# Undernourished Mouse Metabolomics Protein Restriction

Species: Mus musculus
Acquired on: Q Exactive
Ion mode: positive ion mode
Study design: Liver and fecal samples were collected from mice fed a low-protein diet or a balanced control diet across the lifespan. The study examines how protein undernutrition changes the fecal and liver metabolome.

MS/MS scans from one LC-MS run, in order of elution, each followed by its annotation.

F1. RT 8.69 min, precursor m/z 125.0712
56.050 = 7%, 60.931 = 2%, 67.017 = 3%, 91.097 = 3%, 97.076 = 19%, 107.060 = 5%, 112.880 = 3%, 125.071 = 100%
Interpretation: Likely formula C6H8N2O ([M+H]+, ion C6H9N2O+). Confidence 0.92.
Peak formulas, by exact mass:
  56.050: C3H6N+
  67.017: C4H3O+
  97.076: C5H9N2+
  107.060: C6H7N2+
  125.071: precursor

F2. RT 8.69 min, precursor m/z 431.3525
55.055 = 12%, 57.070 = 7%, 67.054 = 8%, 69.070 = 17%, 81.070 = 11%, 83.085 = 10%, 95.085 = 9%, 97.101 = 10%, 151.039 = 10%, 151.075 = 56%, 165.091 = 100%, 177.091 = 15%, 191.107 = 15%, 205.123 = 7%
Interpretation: The ion is C28H47O3+. Confidence 0.99.
Peak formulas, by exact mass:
  55.055: C4H7+
  57.070: C4H9+
  67.054: C5H7+
  69.070: C5H9+
  81.070: C6H9+
  83.085: C6H11+
  95.085: C7H11+
  97.101: C7H13+
  151.039: C8H7O3+
  151.075: C9H11O2+
  165.091: C10H13O2+
  177.091: C11H13O2+
  191.107: C12H15O2+
  205.123: C13H17O2+

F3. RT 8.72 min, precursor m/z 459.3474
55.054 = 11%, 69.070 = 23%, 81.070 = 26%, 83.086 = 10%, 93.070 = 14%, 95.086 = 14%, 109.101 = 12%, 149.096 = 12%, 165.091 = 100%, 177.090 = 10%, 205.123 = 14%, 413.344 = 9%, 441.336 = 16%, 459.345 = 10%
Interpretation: The ion is C29H47O4+. Confidence 1.00.
Peak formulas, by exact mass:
  55.054: C4H7+
  69.070: C5H9+
  81.070: C6H9+
  83.086: C6H11+
  93.070: C7H9+
  95.086: C7H11+
  109.101: C8H13+
  149.096: C10H13O+
  165.091: C10H13O2+
  177.090: C11H13O2+
  205.123: C13H17O2+
  413.344: C28H45O2+
  441.336: C29H45O3+
  459.345: precursor
Possible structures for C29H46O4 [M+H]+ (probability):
  CC(=CCCC(C)CCCC(C)CCCC1(C)CCc2c(C)c(O)c(C)c(C)c2O1)C(=O)O (in silico) (0.14)
  Cc1c(C)c2c(c(C=O)c1O)CCC(C)(C(=O)CCC(C)CCCC(C)CCCC(C)C)O2 (0.10)
  other (0.76)

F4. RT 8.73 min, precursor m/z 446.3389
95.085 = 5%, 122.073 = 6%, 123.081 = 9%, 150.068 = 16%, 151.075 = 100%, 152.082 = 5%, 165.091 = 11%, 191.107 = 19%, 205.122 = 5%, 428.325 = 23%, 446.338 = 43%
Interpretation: Ion C26H44N3O3+; neutral C26H43N3O3, RDBE 7; structure open.
Peak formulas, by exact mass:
  95.085: C7H11+
  123.081: C8H11O+
  151.075: C9H11O2+
  152.082: C7H10N3O+
  165.091: C10H13O2+
  191.107: C12H15O2+
  205.122: C13H17O2+
  428.325: C26H42N3O2+
  446.338: precursor

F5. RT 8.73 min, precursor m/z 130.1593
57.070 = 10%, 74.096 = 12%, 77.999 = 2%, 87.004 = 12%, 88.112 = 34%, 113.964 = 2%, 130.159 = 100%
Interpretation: The ion is C8H20N+. Likely class: Organonitrogen compounds. Confidence 1.00.
Peak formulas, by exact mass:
  57.070: C4H9+
  74.096: C4H12N+
  88.112: C5H14N+
  130.159: precursor
